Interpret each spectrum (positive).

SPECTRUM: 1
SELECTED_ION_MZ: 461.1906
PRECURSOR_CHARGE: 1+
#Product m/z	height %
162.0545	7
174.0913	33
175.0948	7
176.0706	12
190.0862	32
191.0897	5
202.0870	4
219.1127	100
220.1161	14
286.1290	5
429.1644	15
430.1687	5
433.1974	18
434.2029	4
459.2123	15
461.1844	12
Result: Main product ions: 219.1127 C12H15N2O2+, 190.0862 C11H12NO2+, 174.0913 C11H12NO+. Ion C23H29N2O8+, likely [M+H]+ of C23H28N2O8; structure open. Confidence 0.97. RT = 1247 s

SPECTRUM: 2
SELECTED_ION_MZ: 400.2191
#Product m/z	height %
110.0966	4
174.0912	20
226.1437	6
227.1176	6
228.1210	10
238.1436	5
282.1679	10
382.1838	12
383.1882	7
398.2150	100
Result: Unknown. RT = 1245 s

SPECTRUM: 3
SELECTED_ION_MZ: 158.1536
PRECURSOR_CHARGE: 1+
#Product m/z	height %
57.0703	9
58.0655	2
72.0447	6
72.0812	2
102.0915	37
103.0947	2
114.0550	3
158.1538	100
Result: Main product ions: 102.0915 C5H12NO+, 72.0447 C3H6NO+, 57.0703 C4H9+. Ion C9H20NO+, likely [M+H]+ of C9H19NO; structure open. Confidence 0.95. RT = 1199 s

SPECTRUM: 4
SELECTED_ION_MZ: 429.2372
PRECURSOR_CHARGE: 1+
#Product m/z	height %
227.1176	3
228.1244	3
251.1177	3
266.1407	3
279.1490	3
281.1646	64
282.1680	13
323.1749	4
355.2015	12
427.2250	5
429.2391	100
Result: No confident match or formula. RT = 1202 s

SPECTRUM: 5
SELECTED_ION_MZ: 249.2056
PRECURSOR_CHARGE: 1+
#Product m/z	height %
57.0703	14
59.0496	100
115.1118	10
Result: Ion C13H29O4+, likely [M+H]+ of C13H28O4; structure open. Likely class: Organooxygen compounds. Confidence 0.99. RT = 1244 s.
Chance of each structure for C13H28O4 [M+H]+: Tri(propylene glycol) butyl ether, CCCCOCC(C)OCC(C)OCC(C)O 0.11; 2-[2-(2-butoxypropoxy)propoxy]propan-1-ol, CCCCOC(C)COC(C)COC(C)CO 0.04; 3-[3-(3-butoxypropoxy)propoxy]propan-1-ol, CCCCOCCCOCCCOCCCO 0.03; not listed 0.82

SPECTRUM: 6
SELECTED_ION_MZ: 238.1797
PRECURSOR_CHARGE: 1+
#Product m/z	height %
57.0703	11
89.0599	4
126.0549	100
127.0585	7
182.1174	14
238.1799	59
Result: Fragment formulas: 182.1174 C10H16NO2+, 126.0549 C6H8NO2+. Ion C14H24NO2+, likely [M+H]+ of C14H23NO2; structure open. Confidence 0.92. RT = 1218 s.
Chance of each structure for C14H23NO2 [M+H]+: CC(C)(C)c1cc(N)c(O)c(C(C)(C)C)c1O (in silico) 0.07; 3,4-bis(2-methylpropoxy)aniline, CC(C)COc1ccc(N)cc1OCC(C)C 0.04; not listed 0.89

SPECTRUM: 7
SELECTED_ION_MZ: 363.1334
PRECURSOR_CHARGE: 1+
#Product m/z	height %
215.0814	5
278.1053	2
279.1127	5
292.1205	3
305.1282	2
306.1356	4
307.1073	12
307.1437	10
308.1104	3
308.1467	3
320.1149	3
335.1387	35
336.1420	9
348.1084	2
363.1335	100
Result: Assigned ions: 335.1387 C20H19N2O3+, 307.1437 C19H19N2O2+, 307.1073 C18H15N2O3+, 215.0814 C12H11N2O2+. Composition C21H19N2O4+; not identified further. Confidence 0.99. RT = 1210 s

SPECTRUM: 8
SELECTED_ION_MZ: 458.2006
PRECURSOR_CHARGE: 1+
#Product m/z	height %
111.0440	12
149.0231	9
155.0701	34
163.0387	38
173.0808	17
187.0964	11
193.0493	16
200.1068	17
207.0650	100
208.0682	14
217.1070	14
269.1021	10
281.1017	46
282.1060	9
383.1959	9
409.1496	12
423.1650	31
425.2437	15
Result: Fragments: 281.1017 C14H17O6+, 207.0650 C11H11O4+. Ion C21H32NO10+, likely [M+NH4]+ of C21H28O10; structure open. Confidence 0.98. RT = 1259 s

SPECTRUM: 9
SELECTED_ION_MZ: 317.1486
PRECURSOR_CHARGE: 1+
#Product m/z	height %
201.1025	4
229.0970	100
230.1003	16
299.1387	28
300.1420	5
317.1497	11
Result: Main product ions: 299.1387 C17H19N2O3+, 229.0970 C13H13N2O2+, 201.1025 C12H13N2O+. Tentative composition C17H21N2O4+. Confidence 0.84. RT = 1194 s

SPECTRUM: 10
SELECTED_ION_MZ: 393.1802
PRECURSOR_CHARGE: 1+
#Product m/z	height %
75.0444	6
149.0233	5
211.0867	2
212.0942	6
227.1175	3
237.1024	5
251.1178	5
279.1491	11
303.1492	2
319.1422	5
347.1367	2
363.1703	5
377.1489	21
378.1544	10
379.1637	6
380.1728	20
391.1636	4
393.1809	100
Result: Fragments: 377.1489 C22H21N2O4+, 279.1491 C18H19N2O+, 75.0444 C3H7O2+. Composition C23H25N2O4+; not identified further. Confidence 0.91. RT = 1235 s

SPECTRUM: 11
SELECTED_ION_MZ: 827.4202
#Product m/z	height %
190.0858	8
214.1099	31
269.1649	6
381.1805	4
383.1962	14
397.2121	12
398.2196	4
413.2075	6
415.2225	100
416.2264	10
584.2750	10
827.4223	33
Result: No annotation. RT = 1195 s

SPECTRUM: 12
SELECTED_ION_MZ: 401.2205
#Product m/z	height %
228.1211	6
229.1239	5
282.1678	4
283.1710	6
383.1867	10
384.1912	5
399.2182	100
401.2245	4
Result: Unknown. RT = 1237 s

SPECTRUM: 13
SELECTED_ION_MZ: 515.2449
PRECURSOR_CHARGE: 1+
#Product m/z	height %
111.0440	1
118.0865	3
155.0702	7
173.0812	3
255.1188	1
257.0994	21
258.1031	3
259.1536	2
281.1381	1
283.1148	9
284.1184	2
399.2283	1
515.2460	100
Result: Ion C23H40NaO11+, likely [M+Na]+ of C23H40O11; structure open. Likely class: Carboxylic acids and derivatives. This ion alone may not settle the call. Confidence 0.91. RT = 1195 s

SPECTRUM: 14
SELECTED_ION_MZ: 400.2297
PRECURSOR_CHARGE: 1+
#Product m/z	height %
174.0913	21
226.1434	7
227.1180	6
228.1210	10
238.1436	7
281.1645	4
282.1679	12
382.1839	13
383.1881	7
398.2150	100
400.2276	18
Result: No confident match or formula. RT = 1244 s

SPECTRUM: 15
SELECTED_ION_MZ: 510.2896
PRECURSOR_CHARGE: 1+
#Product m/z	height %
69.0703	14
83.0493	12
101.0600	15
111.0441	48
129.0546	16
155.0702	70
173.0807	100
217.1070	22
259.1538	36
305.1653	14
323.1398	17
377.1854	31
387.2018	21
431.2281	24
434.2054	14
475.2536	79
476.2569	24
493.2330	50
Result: Composition C23H44NO11+; not identified further. Likely class: Carboxylic acids and derivatives. Confidence 0.99. RT = 1211 s

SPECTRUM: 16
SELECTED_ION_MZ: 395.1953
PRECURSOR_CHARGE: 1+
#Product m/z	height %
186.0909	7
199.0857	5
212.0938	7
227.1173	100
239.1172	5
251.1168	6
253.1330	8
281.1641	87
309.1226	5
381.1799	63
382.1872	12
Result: Fragment formulas: 381.1799 C22H25N2O4+, 281.1641 C18H21N2O+, 253.1330 C16H17N2O+, 227.1173 C14H15N2O+. Composition C23H27N2O4+; not identified further. Confidence 0.99. RT = 1236 s.
Chance of each structure: C=CC1CN2CCC3=c4c(OC)cccc4=NC3=C2CC1C(=COC)C(=O)OC as [M+H]+ 0.16; C=CC1C[N+]2([O-])CCc3c([nH]c4cccc(OC)c34)C2CC1C(=COC)C(=O)OC as [M+H-H2O]+ 0.09; not listed 0.75

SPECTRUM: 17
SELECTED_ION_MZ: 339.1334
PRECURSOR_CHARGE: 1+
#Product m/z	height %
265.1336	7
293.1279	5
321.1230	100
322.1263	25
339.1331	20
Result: Ion C19H19N2O4+, likely [M+H]+ of C19H18N2O4; structure open. Confidence 0.97. RT = 1211 s

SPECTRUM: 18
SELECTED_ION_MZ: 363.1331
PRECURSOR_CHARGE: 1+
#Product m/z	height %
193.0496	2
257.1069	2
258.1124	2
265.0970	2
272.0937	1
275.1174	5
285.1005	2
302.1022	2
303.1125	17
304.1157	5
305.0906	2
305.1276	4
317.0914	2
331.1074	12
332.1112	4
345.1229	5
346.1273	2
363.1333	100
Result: Main product ions: 345.1229 C21H17N2O3+, 331.1074 C20H15N2O3+, 303.1125 C19H15N2O2+. Composition C21H19N2O4+; not identified further. Confidence 0.99. RT = 1272 s

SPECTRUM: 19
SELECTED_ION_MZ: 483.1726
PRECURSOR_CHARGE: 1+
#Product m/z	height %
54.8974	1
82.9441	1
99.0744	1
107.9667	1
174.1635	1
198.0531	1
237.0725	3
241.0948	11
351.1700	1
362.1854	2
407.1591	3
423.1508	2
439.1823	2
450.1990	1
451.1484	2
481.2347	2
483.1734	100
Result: Ion C23H28N2NaO8+, likely [M+Na]+ of C23H28N2O8; structure open. This ion alone may not settle the call. Confidence 0.90. RT = 1243 s

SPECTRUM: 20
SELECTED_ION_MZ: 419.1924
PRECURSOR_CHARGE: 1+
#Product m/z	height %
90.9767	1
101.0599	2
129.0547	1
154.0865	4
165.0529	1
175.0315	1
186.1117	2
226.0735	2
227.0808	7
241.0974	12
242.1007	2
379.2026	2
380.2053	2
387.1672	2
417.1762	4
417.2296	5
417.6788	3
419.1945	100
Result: Ion C23H28N2NaO4+, likely [M+Na]+ of C23H28N2O4; structure open. This ion alone may not settle the call. Confidence 0.90. RT = 1204 s

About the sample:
Organism: Mitragyna speciosa
Mass spectrometer: Q Exactive Plus
Material: leaf
Strain: red vein
Method: positive mode, Q Exactive Plus
Title: Mitragyna speciosa alkaloid fraction from MeOH crude extract
Repository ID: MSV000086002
